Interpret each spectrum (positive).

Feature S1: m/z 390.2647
Top (over 50%)	85.028 [C4H5O2+],390.266 [precursor]
High (20 to 50%)	388.307,331.191 [C20H27O4+ (loss of C3H9N)]
Mid (5 to 20%)	144.103 [C7H14NO2+],91.054 [C7H7+],131.086 [C10H11+],201.167,81.070 [C6H9+],107.085 [C8H11+]
ID: The ion is C23H36NO4+. Class: Fatty Acyls. tR 249 s.

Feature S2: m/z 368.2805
Top (over 50%)	368.281 [precursor],85.028 [C4H5O2+]
Mid (5 to 20%)	91.054 [C7H7+],95.085 [C7H11+],109.102 [C8H13+],366.138,133.100,190.986,81.071 [C6H9+],145.102 [C11H13+]
ID: The ion is C21H38NO4+. Class: Fatty Acyls. tR 250 s.

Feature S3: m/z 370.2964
Top (over 50%)	370.297 [precursor],85.028 [C4H5O2+]
Mid (5 to 20%)	311.222 [C18H31O4+ (loss of C3H9N)]
Low (up to 5%)	368.281,144.103 [C7H14NO2+],209.189,191.180 [C14H23+ (loss of C7H17NO4)],86.030,312.229,95.084
ID: acylcarnitine; CAR 14:1; C21H39NO4; [M+H]+. tR 263 s.

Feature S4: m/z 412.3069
Top (over 50%)	412.308 [precursor]
Mid (5 to 20%)	85.029 [C4H5O2+],121.102 [C9H13+]
Low (up to 5%)	93.069,191.180 [C14H23+],109.101 [C8H13+],95.085 [C7H11+],135.117 [C10H15+],79.055 [C6H7+],144.102 [C7H14NO2+]
ID: CAR 16:2;O, C23H41NO5, [M+H]+; acylcarnitine by its class-specific fragments. tR 263 s.

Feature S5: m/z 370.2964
Top (over 50%)	370.297 [precursor]
High (20 to 50%)	85.028 [C4H5O2+]
Mid (5 to 20%)	311.224
Low (up to 5%)	144.103 [C7H14NO2+],368.278,209.190 [C14H25O+ (loss of C7H15NO3)],81.068,93.068,191.181,86.030
ID: [M+H]+ of CAR 14:1, C21H39NO4 (rule-based lipid annotation). tR 264 s.

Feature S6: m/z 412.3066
Top (over 50%)	412.305 [precursor]
Mid (5 to 20%)	85.028 [C4H5O2+],121.101 [C9H13+],191.180 [C14H23+],95.086 [C7H11+],107.085 [C8H11+]
Low (up to 5%)	191.111,145.052 [C9H7NO+•],79.054 [C6H7+],144.101
ID: acylcarnitine; CAR 16:2;O; C23H41NO5; [M+H]+. tR 265 s.

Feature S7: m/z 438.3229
Top (over 50%)	438.323 [precursor]
Mid (5 to 20%)	436.307,81.069 [C6H9+],119.085 [C9H11+],133.102 [C10H13+],85.029 [C4H5O2+],95.085 [C7H11+]
Low (up to 5%)	144.102 [C7H14NO2+],93.069 [C7H9+],135.120
ID: Fragments are those of a acylcarnitine. Mass fits CAR 18:3;O, C25H43NO5, as [M+H]+. tR 268 s.

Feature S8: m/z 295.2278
Top (over 50%)	277.216 [C18H29O2+ (loss of H2O)]
High (20 to 50%)	189.115,151.111 [C10H15O+ (loss of C8H16O2)],147.120,93.069 [C7H9+],119.086 [C9H11+ (loss of C9H20O3)],163.113 [C11H15O+ (loss of C7H16O2)],107.087,109.102 [C8H13+ (loss of C10H18O3)],131.086 [C10H11+ (loss of C8H20O3)]
ID: The ion is C18H31O3+. tR 276 s.

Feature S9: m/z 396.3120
Top (over 50%)	396.312 [precursor]
High (20 to 50%)	85.028 [C4H5O2+]
Low (up to 5%)	144.103,97.102 [C7H13+],337.236,83.085 [C6H11+],95.085 [C7H11+],217.198,111.118,86.032
ID: Fragments are those of a acylcarnitine. Mass fits CAR 16:2, C23H41NO4, as [M+H]+. tR 277 s.

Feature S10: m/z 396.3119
Top (over 50%)	396.312 [precursor]
High (20 to 50%)	85.028 [C4H5O2+]
Low (up to 5%)	144.103 [C7H14NO2+],217.198,95.086 [C7H11+],111.116,337.242,81.069,86.031,83.085
ID: The ion is C23H42NO4+. Class: Fatty Acyls. tR 278 s.

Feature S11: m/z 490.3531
Top (over 50%)	490.356 [precursor]
High (20 to 50%)	85.028 [C4H5O2+]
Mid (5 to 20%)	334.098
Low (up to 5%)	93.069 [C7H9+],79.054 [C6H7+],105.033 [C7H5O+],133.103,487.292,161.132,91.053
ID: The ion is C29H48NO5+. tR 288 s.

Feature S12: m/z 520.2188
Top (over 50%)	149.060 [C9H9O2+]
Mid (5 to 20%)	105.033 [C7H5O+],193.087 [C11H13O3+],150.064,184.074 [C9H12O4+•],293.103 [C15H17O6+],337.131
Low (up to 5%)	99.044 [C5H7O2+],86.097
ID: Likely formula C26H30O10 ([M+NH4]+, ion C26H34NO10+). Class: Benzene and substituted derivatives. tR 291 s.
Ranked candidates for C26H30O10 [M+NH4]+: O=C(CCC(=O)OCCOCCOC(=O)c1ccccc1)OCCOCCOC(=O)c1ccccc1 (in silico), p=0.23; not listed, p=0.77

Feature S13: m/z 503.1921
Top (over 50%)	149.060 [C9H9O2+]
High (20 to 50%)	105.033 [C7H5O+]
Mid (5 to 20%)	150.065,193.088
Low (up to 5%)	99.045,337.129
ID: The ion is C26H31O10+. Class: Benzene and substituted derivatives. tR 291 s.

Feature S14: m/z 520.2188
Top (over 50%)	149.060 [C9H9O2+]
High (20 to 50%)	105.033 [C7H5O+]
Mid (5 to 20%)	193.088,150.064,184.074,293.102 [C15H17O6+],337.127
Low (up to 5%)	125.000,106.037
ID: Likely formula C26H30O10 ([M+NH4]+, ion C26H34NO10+). Class: Benzene and substituted derivatives. tR 292 s.
Ranked candidates for C26H30O10 [M+NH4]+: O=C(CCC(=O)OCCOCCOC(=O)c1ccccc1)OCCOCCOC(=O)c1ccccc1 (in silico), p=0.23; not listed, p=0.77

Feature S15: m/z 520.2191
Top (over 50%)	149.060 [C9H9O2+]
High (20 to 50%)	105.033 [C7H5O+]
Mid (5 to 20%)	193.088,184.076 [C12H10NO+],150.063,293.104,337.129 [C17H21O7+ (loss of C9H13NO3)]
Low (up to 5%)	99.044,338.126,151.065
ID: Likely formula C26H30O10 ([M+NH4]+, ion C26H34NO10+). Class: Benzene and substituted derivatives. tR 293 s.
Ranked candidates for C26H30O10 [M+NH4]+: O=C(CCC(=O)OCCOCCOC(=O)c1ccccc1)OCCOCCOC(=O)c1ccccc1 (in silico), p=0.23; not listed, p=0.77

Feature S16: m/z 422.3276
Top (over 50%)	422.327 [precursor]
High (20 to 50%)	85.028 [C4H5O2+]
Mid (5 to 20%)	95.085 [C7H11+]
Low (up to 5%)	144.104,109.100,110.070,420.274,81.069,279.157,363.272
ID: The ion is C25H44NO4+. Class: Fatty Acyls. tR 294 s.

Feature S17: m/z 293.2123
Top (over 50%)	151.113 [C10H15O+ (loss of C8H14O2)],293.212 [precursor]
High (20 to 50%)	223.133 [C13H19O3+ (loss of C5H10)],95.050 [C6H7O+ (loss of C12H22O2)]
Mid (5 to 20%)	275.204,236.144,79.054 [C6H7+],105.070 [C8H9+ (loss of C10H20O3)],124.116,135.078
ID: The ion is C18H29O3+. tR 295 s.
Ranked candidates for C18H28O3 [M+H]+: Mueggelone, CCC=CCC1OC1C=CC1CCCCCCCC(=O)O1, p=0.14; not listed, p=0.86

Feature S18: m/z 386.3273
Top (over 50%)	386.328 [precursor],85.028 [C4H5O2+]
Mid (5 to 20%)	327.255,225.224
Low (up to 5%)	384.295,144.103,328.257,86.033,84.080
ID: Level 3: CAR 15:0 | C22H43NO4 | [M+H]+. tR 296 s.

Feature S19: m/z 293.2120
Top (over 50%)	293.212 [precursor],151.113 [C10H15O+ (loss of C8H14O2)]
High (20 to 50%)	81.033 [C5H5O+],159.115
Mid (5 to 20%)	95.048,141.091 [C8H13O2+ (loss of C10H16O)],152.113,81.068,99.080 [C6H11O+ (loss of C12H18O2)],83.087
ID: The ion is C18H29O3+. tR 296 s.
Ranked candidates for C18H28O3 [M+H]+: Mueggelone, CCC=CCC1OC1C=CC1CCCCCCCC(=O)O1, p=0.07; not listed, p=0.93

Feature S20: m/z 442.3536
Top (over 50%)	442.355 [precursor]
High (20 to 50%)	85.028 [C4H5O2+]
Mid (5 to 20%)	145.051 [C6H9O4+],440.344
Low (up to 5%)	103.036,81.070 [C6H9+],86.031,440.292,227.106,109.068
ID: Level 3: CAR 18:1;O | C25H47NO5 | [M+H]+. tR 296 s.

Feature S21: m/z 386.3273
Top (over 50%)	386.327 [precursor],85.028 [C4H5O2+]
Mid (5 to 20%)	327.254 [C19H35O4+ (loss of C3H9N)]
Low (up to 5%)	84.080,225.224,144.102 [C7H14NO2+],328.260
ID: Fragments are those of a acylcarnitine. Mass fits CAR 15:0, C22H43NO4, as [M+H]+. tR 296 s.

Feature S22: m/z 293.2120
Top (over 50%)	293.212 [precursor],151.113 [C10H15O+ (loss of C8H14O2)]
High (20 to 50%)	95.048 [C6H7O+ (loss of C12H22O2)],81.069
Mid (5 to 20%)	165.122,105.034 [C7H5O+ (loss of C11H24O2)],121.065 [C8H9O+ (loss of C10H20O2)],131.086 [C10H11+ (loss of C8H18O3)],99.079,101.023 [C4H5O3+ (loss of C14H24)]
ID: The ion is C18H29O3+. tR 297 s.
Ranked candidates for C18H28O3 [M+H]+: 12,13(S)-EOTrE, CCC=CCC1OC1=CC=CCCCCCCCC(=O)O, p=0.15; not listed, p=0.85

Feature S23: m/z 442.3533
Top (over 50%)	442.354 [precursor],85.028 [C4H5O2+]
Mid (5 to 20%)	440.340,95.081,137.083 [C8H11NO+•],135.121,155.110,226.748,407.050,86.096 [C5H12N+]
ID: Lipid: CAR 18:1;O (C25H47NO5, [M+H]+). Only the carbons, unsaturation and extra oxygens of the chain are known. tR 297 s.

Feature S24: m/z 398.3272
Top (over 50%)	398.328 [precursor]
High (20 to 50%)	85.028 [C4H5O2+]
Mid (5 to 20%)	339.255 [C20H35O4+ (loss of C3H9N)]
Low (up to 5%)	144.102 [C7H14NO2+],237.220,86.031,83.084,121.101,340.254,81.070
ID: Likely formula C23H44NO4 ([M]+, ion C23H44NO4+). Class: Fatty Acyls. tR 297 s.

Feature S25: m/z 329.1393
Top (over 50%)	149.060 [C9H9O2+ (loss of C10H12O3)],119.050 [C8H7O+],163.075 [C10H11O2+ (loss of C9H10O3)]
High (20 to 50%)	105.034 [C7H5O+]
Mid (5 to 20%)	150.062,164.079
Low (up to 5%)	120.052,91.053,83.085,95.051
ID: The ion is C19H21O5+. Class: Benzene and substituted derivatives. tR 303 s.

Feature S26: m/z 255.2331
Top (over 50%)	219.212 [C16H27+ (loss of 2 H2O)],83.086 [C6H11+ (loss of C10H20O2)],125.097 [C8H13O+ (loss of C8H18O)],93.069 [C7H9+ (loss of C9H22O2)],139.113,149.133,95.086 [C7H11+ (loss of C9H20O2)],153.128 [C10H17O+ (loss of C6H14O)]
High (20 to 50%)	109.101 [C8H13+ (loss of C8H18O2)],85.101 [C6H13+ (loss of C10H18O2)]
ID: The ion is C16H31O2+. tR 307 s.

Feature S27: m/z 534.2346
Top (over 50%)	149.060 [C9H9O2+]
High (20 to 50%)	193.087 [C11H13O3+]
Mid (5 to 20%)	105.033 [C7H5O+],150.063,307.119 [C16H19O6+]
Low (up to 5%)	351.148,113.059,194.091
ID: Likely formula C27H32O10 ([M+NH4]+, ion C27H36NO10+). Class: Benzene and substituted derivatives. tR 307 s.
Ranked candidates for C27H32O10 [M+NH4]+: O=C(CCCC(=O)OCCOCCOC(=O)c1ccccc1)OCCOCCOC(=O)c1ccccc1 (in silico), p=0.20; not listed, p=0.80

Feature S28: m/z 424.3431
Top (over 50%)	424.343 [precursor]
High (20 to 50%)	85.028 [C4H5O2+]
Low (up to 5%)	144.100,263.236,86.032,83.085 [C6H11+],97.101,95.085,81.069,129.079
ID: The ion is C25H46NO4+. Class: Fatty Acyls. tR 309 s.

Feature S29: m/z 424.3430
Top (over 50%)	424.343 [precursor],85.028 [C4H5O2+]
Mid (5 to 20%)	144.102 [C7H14NO2+]
Low (up to 5%)	81.069,86.031,95.085 [C7H11+],83.085,109.101,263.236,111.116
ID: The ion is C25H46NO4+. Class: Fatty Acyls. tR 310 s.

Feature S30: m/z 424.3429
Top (over 50%)	424.344 [precursor]
High (20 to 50%)	85.028 [C4H5O2+]
Low (up to 5%)	144.101,83.085 [C6H11+],95.085 [C7H11+],97.103,86.031,81.069,365.273,123.118
ID: The ion is C25H46NO4+. Class: Fatty Acyls. tR 311 s.

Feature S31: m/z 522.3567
Top (over 50%)	184.074 [C5H15NO4P+],522.356 [precursor],104.107 [C5H14NO+]
Mid (5 to 20%)	125.000 [C2H6O4P+],86.096 [C5H12N+],504.345 [C26H51NO6P+ (loss of H2O)],185.077,105.110,339.291 [C21H39O3+ (loss of C5H14NO4P)]
Low (up to 5%)	88.040
ID: Fragments are those of a lysophosphatidylcholine. Mass fits LPC 18:1, C26H52NO7P, as [M+H]+. tR 319 s.

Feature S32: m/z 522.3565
Top (over 50%)	522.358 [precursor],184.074 [C5H15NO4P+],104.107 [C5H14NO+]
Mid (5 to 20%)	125.000 [C2H6O4P+],86.096 [C5H12N+],504.346 [C26H51NO6P+ (loss of H2O)],185.077
Low (up to 5%)	339.294,505.349,105.110
ID: Fragments are those of a lysophosphatidylcholine. Mass fits LPC 18:1, C26H52NO7P, as [M+H]+. tR 320 s.

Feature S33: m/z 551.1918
Top (over 50%)	149.060 [C9H9O2+]
High (20 to 50%)	105.034 [C7H5O+],193.087 [C11H13O3+]
Mid (5 to 20%)	150.063
Low (up to 5%)	194.091,163.076
ID: The ion is C30H31O10+. Class: Benzene and substituted derivatives. tR 322 s.

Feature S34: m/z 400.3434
Top (over 50%)	400.343,85.028 [C4H5O2+]
Mid (5 to 20%)	341.271,163.076 [C10H11O2+]
Low (up to 5%)	144.104,105.034 [C7H5O+],86.032,342.276,239.237,95.085
ID: [M+H]+ of CAR 16:0, C23H45NO4 (rule-based lipid annotation). The spectrum gives chain length, not branching or attachment site. tR 323 s.

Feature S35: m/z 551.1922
Top (over 50%)	149.060 [C9H9O2+]
High (20 to 50%)	105.033 [C7H5O+]
Mid (5 to 20%)	193.087 [C11H13O3+],150.064
Low (up to 5%)	163.075
ID: The ion is C30H31O10+. Class: Benzene and substituted derivatives. tR 323 s.

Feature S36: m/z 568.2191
Top (over 50%)	149.060 [C9H9O2+]
High (20 to 50%)	193.087 [C11H13O3+],105.033 [C7H5O+]
Mid (5 to 20%)	150.063
Low (up to 5%)	341.105,194.089
ID: Likely formula C30H30O10 ([M+NH4]+, ion C30H34NO10+). tR 323 s.
Ranked candidates for C30H30O10 [M+NH4]+: O=C(OCCOCCOC(=O)c1ccccc1C(=O)OCCOCCOC(=O)c1ccccc1)c1ccccc1 (in silico), p=0.19; not listed, p=0.81

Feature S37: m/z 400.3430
Top (over 50%)	400.344 [precursor],163.076 [C10H11O2+],85.028 [C4H5O2+],105.033 [C7H5O+]
Mid (5 to 20%)	341.271 [C20H37O4+ (loss of C3H9N)],106.036,86.031
Low (up to 5%)	164.081,144.100,239.236
ID: The ion is C23H46NO4+. Class: Fatty Acyls. tR 325 s.

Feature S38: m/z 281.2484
Top (over 50%)	83.086 [C6H11+ (loss of C12H22O2)],95.084,97.101 [C7H13+ (loss of C11H20O2)],245.227 [C18H29+ (loss of 2 H2O)],111.117 [C8H15+ (loss of C10H18O2)],81.070 [C6H9+]
High (20 to 50%)	147.116 [C11H15+ (loss of C7H18O2)],93.069 [C7H9+ (loss of C11H24O2)],175.149,263.239
ID: The ion is C18H33O2+. Class: Fatty Acyls. tR 328 s.

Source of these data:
Organism: Homo sapiens
MS platform: maXis
Sample: recent antibiotic use: Never; extract: ethanol extraction; material: stool; clinical group: rotavirus vaccine responder
Title: CMI - UVA Fecal Metabolomics 10.11.2018
